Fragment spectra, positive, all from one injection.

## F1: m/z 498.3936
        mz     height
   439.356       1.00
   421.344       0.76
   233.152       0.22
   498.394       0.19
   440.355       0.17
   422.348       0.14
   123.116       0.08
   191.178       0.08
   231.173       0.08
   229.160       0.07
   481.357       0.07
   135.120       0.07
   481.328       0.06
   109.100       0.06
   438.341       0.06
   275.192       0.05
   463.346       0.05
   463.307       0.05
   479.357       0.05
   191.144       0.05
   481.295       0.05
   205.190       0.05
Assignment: Ion formula C30H53NNaO3+; adduct and structure open. Another ion of the same compound would help confirm this. Confidence 0.93. tR 10.2 min.
Peaks:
- 191.144: C13H19O+
- 229.160: C16H21O+
- 233.152: C13H22NaO2+
- 498.394: C30H53NNaO3+ (precursor)

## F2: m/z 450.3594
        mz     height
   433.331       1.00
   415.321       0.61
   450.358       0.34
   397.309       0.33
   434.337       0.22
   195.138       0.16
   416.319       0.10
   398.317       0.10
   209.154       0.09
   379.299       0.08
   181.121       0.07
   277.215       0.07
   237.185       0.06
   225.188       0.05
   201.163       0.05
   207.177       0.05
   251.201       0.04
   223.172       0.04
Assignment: Ion formula C27H48NO4+; adduct and structure open. Confidence 0.99. tR 8.7 min.
Peaks:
- 195.138: C12H19O2+
- 201.163: C15H21+
- 209.154: C13H21O2+
- 237.185: C15H25O2+
- 251.201: C16H27O2+
- 277.215: C18H29O2+
- 379.299: C27H39O+ (loss of H9NO3)
- 397.309: C27H41O2+ (loss of 2 H2O + NH3)
- 415.321: C27H43O3+ (loss of H2O + NH3)
- 433.331: C27H45O4+ (loss of NH3)
- 450.358: C27H48NO4+ (precursor)

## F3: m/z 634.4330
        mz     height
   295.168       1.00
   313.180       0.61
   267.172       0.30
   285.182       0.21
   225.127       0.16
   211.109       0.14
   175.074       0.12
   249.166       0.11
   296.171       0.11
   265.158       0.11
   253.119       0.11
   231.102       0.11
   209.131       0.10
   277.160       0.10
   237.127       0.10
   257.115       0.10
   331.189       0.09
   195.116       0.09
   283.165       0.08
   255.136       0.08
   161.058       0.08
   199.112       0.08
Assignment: Ion formula C36H60NO8+; adduct and structure open. Class: Prenol lipids. Confidence 0.94. tR 9.5 min.
Peaks:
- 175.074: C11H11O2+
- 195.116: C15H15+
- 199.112: C14H15O+
- 225.127: C16H17O+
- 231.102: C14H15O3+
- 237.127: C17H17O+
- 265.158: C19H21O+
- 277.160: C20H21O+
- 295.168: C20H23O2+
- 313.180: C20H25O3+
- 331.189: C20H27O4+

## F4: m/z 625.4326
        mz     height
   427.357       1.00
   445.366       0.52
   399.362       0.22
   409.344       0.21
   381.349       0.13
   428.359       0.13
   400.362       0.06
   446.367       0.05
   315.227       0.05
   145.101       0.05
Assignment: Likely formula C35H60O9 ([M+H]+, ion C35H61O9+). Class: Steroids and steroid derivatives. Confidence 0.95. tR 9.6 min.
Peaks:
- 145.101: C11H13+
- 381.349: C28H45+
- 399.362: C28H47O+
- 427.357: C29H47O2+
- 445.366: C29H49O3+

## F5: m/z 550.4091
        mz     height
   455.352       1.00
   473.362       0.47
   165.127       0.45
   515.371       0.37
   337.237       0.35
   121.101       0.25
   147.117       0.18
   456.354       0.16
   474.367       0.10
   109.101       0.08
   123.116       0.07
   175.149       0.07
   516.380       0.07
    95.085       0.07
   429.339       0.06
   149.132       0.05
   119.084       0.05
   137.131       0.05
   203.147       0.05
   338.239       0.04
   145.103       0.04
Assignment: Likely formula C32H52O6 ([M+NH4]+, ion C32H56NO6+). Confidence 0.91. tR 8.4 min.
Peaks:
- 95.085: C7H11+
- 109.101: C8H13+
- 165.127: C11H17O+
- 337.237: C20H33O4+
- 455.352: C30H47O3+ (loss of C2H9NO3)
- 473.362: C30H49O4+ (loss of C2H7NO2)
- 515.371: C32H51O5+ (loss of H2O + NH3)

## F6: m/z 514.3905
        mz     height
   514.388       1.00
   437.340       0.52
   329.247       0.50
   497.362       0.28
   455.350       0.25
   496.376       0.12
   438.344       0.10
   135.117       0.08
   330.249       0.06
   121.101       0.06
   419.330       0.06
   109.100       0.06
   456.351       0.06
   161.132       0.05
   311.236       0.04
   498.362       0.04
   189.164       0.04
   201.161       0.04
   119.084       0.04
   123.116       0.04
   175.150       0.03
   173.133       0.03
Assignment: Tentative composition C32H52NO4+. Confidence 0.83. tR 9.3 min.
Peaks:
- 109.100: C8H13+
- 173.133: C13H17+
- 189.164: C14H21+
- 311.236: C22H31O+
- 329.247: C22H33O2+
- 419.330: C30H43O+ (loss of C2H9NO3)
- 437.340: C30H45O2+ (loss of C2H7NO2)
- 455.350: C30H47O3+ (loss of C2H5NO)
- 496.376: C32H50NO3+ (loss of H2O)
- 497.362: C32H49O4+ (loss of NH3)
- 514.388: C32H52NO4+ (precursor)

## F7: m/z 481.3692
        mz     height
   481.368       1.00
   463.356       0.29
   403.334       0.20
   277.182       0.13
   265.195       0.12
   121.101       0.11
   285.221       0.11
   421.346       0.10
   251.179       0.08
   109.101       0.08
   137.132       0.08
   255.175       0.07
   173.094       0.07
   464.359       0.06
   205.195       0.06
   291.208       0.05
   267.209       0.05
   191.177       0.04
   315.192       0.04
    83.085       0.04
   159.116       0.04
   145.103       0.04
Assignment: Ion formula C32H49O3+; adduct and structure open. Confidence 0.97. tR 8.2 min.
Peaks:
- 83.085: C6H11+
- 109.101: C8H13+
- 137.132: C10H17+
- 159.116: C12H15+
- 205.195: C15H25+
- 251.179: C19H23+
- 255.175: C18H23O+
- 265.195: C20H25+
- 285.221: C20H29O+
- 403.334: C30H43+ (loss of C2H6O3)
- 421.346: C30H45O+ (loss of C2H4O2)
- 463.356: C32H47O2+ (loss of H2O)
- 481.368: C32H49O3+ (precursor)

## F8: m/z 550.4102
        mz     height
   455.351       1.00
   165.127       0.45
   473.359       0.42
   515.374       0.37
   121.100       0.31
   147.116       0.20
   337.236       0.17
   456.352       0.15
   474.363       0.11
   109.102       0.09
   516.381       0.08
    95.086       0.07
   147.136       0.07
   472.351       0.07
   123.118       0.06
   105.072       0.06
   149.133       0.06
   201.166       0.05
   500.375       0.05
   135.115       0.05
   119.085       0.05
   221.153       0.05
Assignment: Likely formula C32H52O6 ([M+NH4]+, ion C32H56NO6+). Confidence 0.90. tR 9.2 min.
Peaks:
- 95.086: C7H11+
- 109.102: C8H13+
- 119.085: C9H11+
- 165.127: C11H17O+
- 221.153: C14H21O2+
- 337.236: C20H33O4+
- 455.351: C30H47O3+ (loss of C2H9NO3)
- 500.375: C31H50NO4+ (loss of CH6O2)
- 515.374: C32H51O5+ (loss of H2O + NH3)

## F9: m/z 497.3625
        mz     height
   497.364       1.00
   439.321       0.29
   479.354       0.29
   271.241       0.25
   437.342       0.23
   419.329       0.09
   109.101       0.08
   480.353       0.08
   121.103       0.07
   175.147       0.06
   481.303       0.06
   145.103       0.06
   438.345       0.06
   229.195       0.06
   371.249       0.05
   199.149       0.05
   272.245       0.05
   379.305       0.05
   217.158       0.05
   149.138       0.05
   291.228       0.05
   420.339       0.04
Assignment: Ion formula C32H49O4+; adduct and structure open. Confidence 0.91. tR 8.5 min.
Peaks:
- 109.101: C8H13+
- 199.149: C15H19+
- 217.158: C15H21O+
- 229.195: C17H25+
- 271.241: C20H31+
- 419.329: C30H43O+ (loss of C2H6O3)
- 420.339: C30H44O+•
- 437.342: C30H45O2+ (loss of C2H4O2)
- 439.321: C29H43O3+ (loss of C3H6O)
- 479.354: C32H47O3+ (loss of H2O)
- 497.364: C32H49O4+ (precursor)

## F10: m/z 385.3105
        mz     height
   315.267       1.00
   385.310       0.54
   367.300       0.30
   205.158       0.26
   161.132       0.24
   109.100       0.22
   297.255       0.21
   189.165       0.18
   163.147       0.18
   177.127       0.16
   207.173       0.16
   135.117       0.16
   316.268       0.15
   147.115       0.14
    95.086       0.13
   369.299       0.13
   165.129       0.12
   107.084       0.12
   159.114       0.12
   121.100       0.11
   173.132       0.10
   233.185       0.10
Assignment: Ion formula C26H41O2+; adduct and structure open. Class: Steroids and steroid derivatives. Confidence 0.99. tR 9.9 min.
Candidates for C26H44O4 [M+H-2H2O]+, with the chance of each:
- Obeticholic acid, CCC1C(O)C2C3CCC(C(C)CCC(=O)O)C3(C)CCC2C2(C)CCC(O)CC12 30%
- not listed 70%
Peaks:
- 95.086: C7H11+
- 109.100: C8H13+
- 173.132: C13H17+
- 177.127: C12H17O+
- 205.158: C14H21O+
- 207.173: C14H23O+
- 315.267: C22H35O+ (loss of C4H6O)
- 367.300: C26H39O+ (loss of H2O)
- 385.310: C26H41O2+ (precursor)

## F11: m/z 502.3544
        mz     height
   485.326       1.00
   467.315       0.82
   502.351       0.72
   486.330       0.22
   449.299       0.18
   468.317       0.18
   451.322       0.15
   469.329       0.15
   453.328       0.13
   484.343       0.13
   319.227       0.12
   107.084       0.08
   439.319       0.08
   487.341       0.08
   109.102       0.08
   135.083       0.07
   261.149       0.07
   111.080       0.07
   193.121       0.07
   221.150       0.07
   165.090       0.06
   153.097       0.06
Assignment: Ion formula C30H48NO5+; adduct and structure open. Confidence 0.94. tR 9.0 min.
Peaks:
- 109.102: C8H13+
- 111.080: C7H11O+
- 165.090: C10H13O2+
- 261.149: C16H21O3+
- 319.227: C20H31O3+
- 439.319: C29H43O3+ (loss of CH5NO2)
- 467.315: C30H43O4+ (loss of H2O + NH3)
- 484.343: C30H46NO4+ (loss of H2O)
- 485.326: C30H45O5+ (loss of NH3)
- 502.351: C30H48NO5+ (precursor)

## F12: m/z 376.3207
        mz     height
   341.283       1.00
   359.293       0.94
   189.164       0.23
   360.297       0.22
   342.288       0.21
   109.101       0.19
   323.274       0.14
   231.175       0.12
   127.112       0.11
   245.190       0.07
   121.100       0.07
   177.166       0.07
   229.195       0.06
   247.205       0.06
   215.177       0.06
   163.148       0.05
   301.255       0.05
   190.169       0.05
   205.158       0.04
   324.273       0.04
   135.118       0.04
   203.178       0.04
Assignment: Likely formula C24H38O2 ([M+NH4]+, ion C24H42NO2+). Confidence 0.93. tR 8.5 min.
Peaks:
- 109.101: C8H13+
- 127.112: C8H15O+
- 189.164: C14H21+
- 205.158: C14H21O+
- 229.195: C17H25+
- 231.175: C16H23O+
- 245.190: C17H25O+
- 247.205: C17H27O+
- 323.274: C24H35+ (loss of 2 H2O + NH3)
- 341.283: C24H37O+ (loss of H2O + NH3)
- 359.293: C24H39O2+ (loss of NH3)

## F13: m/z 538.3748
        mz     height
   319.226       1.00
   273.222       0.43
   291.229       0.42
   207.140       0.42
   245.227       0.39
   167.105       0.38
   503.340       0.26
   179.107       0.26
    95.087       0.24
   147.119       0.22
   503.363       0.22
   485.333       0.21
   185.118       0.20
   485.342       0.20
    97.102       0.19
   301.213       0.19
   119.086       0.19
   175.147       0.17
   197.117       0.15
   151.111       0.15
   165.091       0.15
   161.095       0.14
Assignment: Ion formula C30H52NO7+; adduct and structure open. Another ion of the same compound would help confirm this. Confidence 0.92. tR 8.3 min.
Peaks:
- 97.102: C7H13+
- 119.086: C9H11+
- 151.111: C10H15O+
- 161.095: C11H13O+
- 165.091: C10H13O2+
- 179.107: C11H15O2+
- 185.118: C10H17O3+
- 197.117: C11H17O3+
- 245.227: C18H29+
- 273.222: C19H29O+
- 319.226: C20H31O3+
- 485.333: C26H47NO7+•
- 503.363: C30H49NO5+•

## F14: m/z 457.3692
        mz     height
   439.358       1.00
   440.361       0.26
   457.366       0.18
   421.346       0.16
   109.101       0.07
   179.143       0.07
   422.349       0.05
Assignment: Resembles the [M+H-H2O]+ spectrum of 12-Ketolithocholic acid (CC(CCC(=O)O)C1CCC2C3CCC4CC(O)CCC4(C)C3CC(=O)C12C, m/z 373.2737); the precursor differs by +C6H12. Ion formula C30H49O3+. The link is tentative. tR 8.2 min.
Peaks:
- 109.101: C8H13+
- 421.346: C30H45O+ (loss of 2 H2O)
- 439.358: C30H47O2+ (loss of H2O)
- 457.366: C30H49O3+ (precursor)

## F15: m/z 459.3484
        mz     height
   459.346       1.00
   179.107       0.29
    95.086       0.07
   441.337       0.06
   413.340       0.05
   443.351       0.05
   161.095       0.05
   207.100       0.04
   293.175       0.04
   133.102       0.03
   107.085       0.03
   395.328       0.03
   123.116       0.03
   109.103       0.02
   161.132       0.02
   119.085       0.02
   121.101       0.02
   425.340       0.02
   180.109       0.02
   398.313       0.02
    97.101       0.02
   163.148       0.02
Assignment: Ion formula C29H47O4+; adduct and structure open. Confidence 1.00. tR 10.0 min.
Peaks:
- 95.086: C7H11+
- 97.101: C7H13+
- 107.085: C8H11+
- 119.085: C9H11+
- 179.107: C11H15O2+
- 293.175: C17H25O4+
- 413.340: C28H45O2+ (loss of CH2O2)
- 441.337: C29H45O3+ (loss of H2O)
- 459.346: C29H47O4+ (precursor)

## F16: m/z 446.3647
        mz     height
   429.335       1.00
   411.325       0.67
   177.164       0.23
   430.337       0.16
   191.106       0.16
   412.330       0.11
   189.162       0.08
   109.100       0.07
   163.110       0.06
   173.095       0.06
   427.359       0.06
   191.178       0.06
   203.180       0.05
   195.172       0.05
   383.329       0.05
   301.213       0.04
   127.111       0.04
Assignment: Likely formula C28H44O3 ([M+NH4]+, ion C28H48NO3+). Confidence 0.96. tR 10.1 min.
Peaks:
- 173.095: C12H13O+
- 177.164: C13H21+
- 191.106: C12H15O2+
- 191.178: C14H23+
- 203.180: C15H23+
- 411.325: C28H43O2+ (loss of H2O + NH3)
- 429.335: C28H45O3+ (loss of NH3)

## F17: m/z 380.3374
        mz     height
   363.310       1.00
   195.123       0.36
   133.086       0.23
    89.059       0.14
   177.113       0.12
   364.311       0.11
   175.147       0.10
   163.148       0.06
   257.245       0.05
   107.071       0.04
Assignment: [M+NH4]+ of C20H42O5: 3,6,9,12-Tetraoxatetracosan-1-ol, CCCCCCCCCCCCOCCOCCOCCOCCO, or an isomer much like it. Class: Organooxygen compounds. Confidence 0.92. tR 8.6 min.
Candidates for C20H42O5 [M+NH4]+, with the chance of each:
- 3,6,9,12-Tetraoxatetracosan-1-ol, CCCCCCCCCCCCOCCOCCOCCOCCO 41%
- not listed 59%
Peaks:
- 195.123: C8H19O5+
- 363.310: C20H43O5+ (loss of NH3)

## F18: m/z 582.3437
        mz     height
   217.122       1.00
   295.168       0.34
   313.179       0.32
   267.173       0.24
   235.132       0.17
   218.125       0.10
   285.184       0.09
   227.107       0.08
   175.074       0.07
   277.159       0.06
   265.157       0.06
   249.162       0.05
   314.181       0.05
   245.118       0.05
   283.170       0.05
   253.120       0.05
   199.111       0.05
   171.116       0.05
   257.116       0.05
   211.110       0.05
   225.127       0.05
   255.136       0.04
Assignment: Likely formula C34H44O7 ([M+NH4]+, ion C34H48NO7+). Class: Prenol lipids. Confidence 0.97. tR 9.2 min.
Peaks:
- 199.111: C14H15O+
- 217.122: C14H17O2+
- 225.127: C16H17O+
- 227.107: C15H15O2+
- 235.132: C14H19O3+
- 245.118: C15H17O3+
- 249.162: C19H21+
- 257.116: C16H17O3+
- 267.173: C19H23O+
- 277.159: C20H21O+
- 283.170: C19H23O2+
- 285.184: C19H25O2+
- 295.168: C20H23O2+
- 313.179: C20H25O3+

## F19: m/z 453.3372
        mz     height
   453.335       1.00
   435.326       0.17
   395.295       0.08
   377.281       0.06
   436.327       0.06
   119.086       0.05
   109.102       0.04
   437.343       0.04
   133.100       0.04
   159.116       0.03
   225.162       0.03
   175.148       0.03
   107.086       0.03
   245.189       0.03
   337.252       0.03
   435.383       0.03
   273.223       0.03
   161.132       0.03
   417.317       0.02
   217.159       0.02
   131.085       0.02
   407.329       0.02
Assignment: Ion formula C30H45O3+; adduct and structure open. Confidence 0.99. tR 9.4 min.
Peaks:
- 107.086: C8H11+
- 119.086: C9H11+
- 131.085: C10H11+
- 159.116: C12H15+
- 217.159: C15H21O+
- 245.189: C17H25O+
- 273.223: C19H29O+
- 337.252: C24H33O+
- 395.295: C27H39O2+ (loss of C3H6O)
- 407.329: C29H43O+ (loss of CH2O2)
- 417.317: C30H41O+ (loss of 2 H2O)
- 435.326: C30H43O2+ (loss of H2O)
- 453.335: C30H45O3+ (precursor)

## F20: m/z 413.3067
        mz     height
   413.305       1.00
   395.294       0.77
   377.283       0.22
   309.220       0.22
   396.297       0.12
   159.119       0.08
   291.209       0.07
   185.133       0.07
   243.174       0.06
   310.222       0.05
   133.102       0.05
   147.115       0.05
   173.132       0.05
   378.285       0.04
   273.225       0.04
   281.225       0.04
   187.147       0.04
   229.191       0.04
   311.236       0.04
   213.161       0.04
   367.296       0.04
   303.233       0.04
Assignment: Ion formula C27H41O3+; adduct and structure open. Confidence 0.98. tR 7.8 min.
Peaks:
- 173.132: C13H17+
- 185.133: C14H17+
- 243.174: C17H23O+
- 303.233: C20H31O2+
- 309.220: C22H29O+
- 311.236: C22H31O+
- 377.283: C27H37O+ (loss of 2 H2O)
- 395.294: C27H39O2+ (loss of H2O)
- 413.305: C27H41O3+ (precursor)

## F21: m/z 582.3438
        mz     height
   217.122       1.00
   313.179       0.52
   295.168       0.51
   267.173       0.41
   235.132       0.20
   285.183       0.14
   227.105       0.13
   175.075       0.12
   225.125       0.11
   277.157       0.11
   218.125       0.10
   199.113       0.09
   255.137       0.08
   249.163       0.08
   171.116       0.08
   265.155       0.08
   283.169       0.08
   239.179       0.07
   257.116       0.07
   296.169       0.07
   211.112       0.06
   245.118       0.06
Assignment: Likely formula C34H44O7 ([M+NH4]+, ion C34H48NO7+). Class: Prenol lipids. Confidence 0.97. tR 9.6 min.
Peaks:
- 175.075: C11H11O2+
- 211.112: C15H15O+
- 217.122: C14H17O2+
- 227.105: C15H15O2+
- 235.132: C14H19O3+
- 239.179: C18H23+
- 245.118: C15H17O3+
- 249.163: C19H21+
- 255.137: C17H19O2+
- 257.116: C16H17O3+
- 267.173: C19H23O+
- 277.157: C20H21O+
- 283.169: C19H23O2+
- 295.168: C20H23O2+
- 313.179: C20H25O3+

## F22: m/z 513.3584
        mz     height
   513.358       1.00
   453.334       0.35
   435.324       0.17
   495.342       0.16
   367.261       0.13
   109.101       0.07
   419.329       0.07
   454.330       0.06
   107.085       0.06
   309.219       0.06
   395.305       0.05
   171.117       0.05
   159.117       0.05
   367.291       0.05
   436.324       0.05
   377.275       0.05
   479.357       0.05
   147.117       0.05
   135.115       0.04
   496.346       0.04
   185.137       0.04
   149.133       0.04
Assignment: Ion formula C32H49O5+; adduct and structure open. Confidence 0.97. tR 9.5 min.
Peaks:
- 107.085: C8H11+
- 109.101: C8H13+
- 159.117: C12H15+
- 171.117: C13H15+
- 367.261: C25H35O2+
- 419.329: C30H43O+ (loss of C2H6O4)
- 435.324: C30H43O2+ (loss of C2H6O3)
- 453.334: C30H45O3+ (loss of C2H4O2)
- 513.358: C32H49O5+ (precursor)

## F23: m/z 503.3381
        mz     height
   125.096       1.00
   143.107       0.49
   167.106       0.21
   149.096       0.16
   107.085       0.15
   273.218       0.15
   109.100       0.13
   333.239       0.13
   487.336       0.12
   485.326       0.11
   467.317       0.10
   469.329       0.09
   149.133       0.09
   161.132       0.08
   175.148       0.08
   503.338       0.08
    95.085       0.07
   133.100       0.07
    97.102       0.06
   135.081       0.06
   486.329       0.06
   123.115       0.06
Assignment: Ion formula C30H47O6+; adduct and structure open. Confidence 0.96. tR 9.8 min.
Peaks:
- 95.085: C7H11+
- 97.102: C7H13+
- 107.085: C8H11+
- 109.100: C8H13+
- 125.096: C8H13O+
- 143.107: C8H15O2+
- 149.096: C10H13O+
- 167.106: C10H15O2+
- 467.317: C30H43O4+ (loss of 2 H2O)
- 485.326: C30H45O5+ (loss of H2O)
- 503.338: C30H47O6+ (precursor)

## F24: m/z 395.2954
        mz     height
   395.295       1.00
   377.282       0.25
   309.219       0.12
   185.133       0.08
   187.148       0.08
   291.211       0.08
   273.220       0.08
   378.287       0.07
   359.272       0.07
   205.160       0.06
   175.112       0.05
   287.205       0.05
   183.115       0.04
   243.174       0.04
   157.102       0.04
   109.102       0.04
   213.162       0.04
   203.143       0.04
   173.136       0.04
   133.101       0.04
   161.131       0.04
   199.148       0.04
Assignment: Ion formula C27H39O2+; adduct and structure open. Another ion of the same compound would help confirm this. Confidence 0.95. Co-elutes with F20, which gives this ion as a fragment: possibly formed in the source. tR 7.9 min.
Peaks:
- 109.102: C8H13+
- 175.112: C12H15O+
- 185.133: C14H17+
- 187.148: C14H19+
- 199.148: C15H19+
- 203.143: C14H19O+
- 205.160: C14H21O+
- 243.174: C17H23O+
- 273.220: C19H29O+
- 291.211: C22H27+
- 359.272: C27H35+ (loss of 2 H2O)
- 377.282: C27H37O+ (loss of H2O)
- 395.295: C27H39O2+ (precursor)

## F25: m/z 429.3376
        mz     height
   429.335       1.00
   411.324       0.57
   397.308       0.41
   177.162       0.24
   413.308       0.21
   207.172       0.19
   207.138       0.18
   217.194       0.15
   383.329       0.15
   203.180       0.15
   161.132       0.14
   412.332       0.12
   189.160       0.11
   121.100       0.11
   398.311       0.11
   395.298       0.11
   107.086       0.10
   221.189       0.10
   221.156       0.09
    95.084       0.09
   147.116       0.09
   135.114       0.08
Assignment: Ion formula C28H45O3+; adduct and structure open. Confidence 0.98. tR 9.3 min.
Peaks:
- 107.086: C8H11+
- 203.180: C15H23+
- 207.138: C13H19O2+
- 221.189: C15H25O+
- 383.329: C27H43O+ (loss of CH2O2)
- 397.308: C27H41O2+ (loss of CH4O)
- 411.324: C28H43O2+ (loss of H2O)
- 412.332: C28H44O2+•
- 429.335: C28H45O3+ (precursor)

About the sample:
Source given for the study: eudicotyledons
Instrument: Maxis II q-TOF
Preparation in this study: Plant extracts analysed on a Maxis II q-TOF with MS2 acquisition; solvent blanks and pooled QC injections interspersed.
Project: Various plant parts
Keywords: Euphorbia, LC-MS
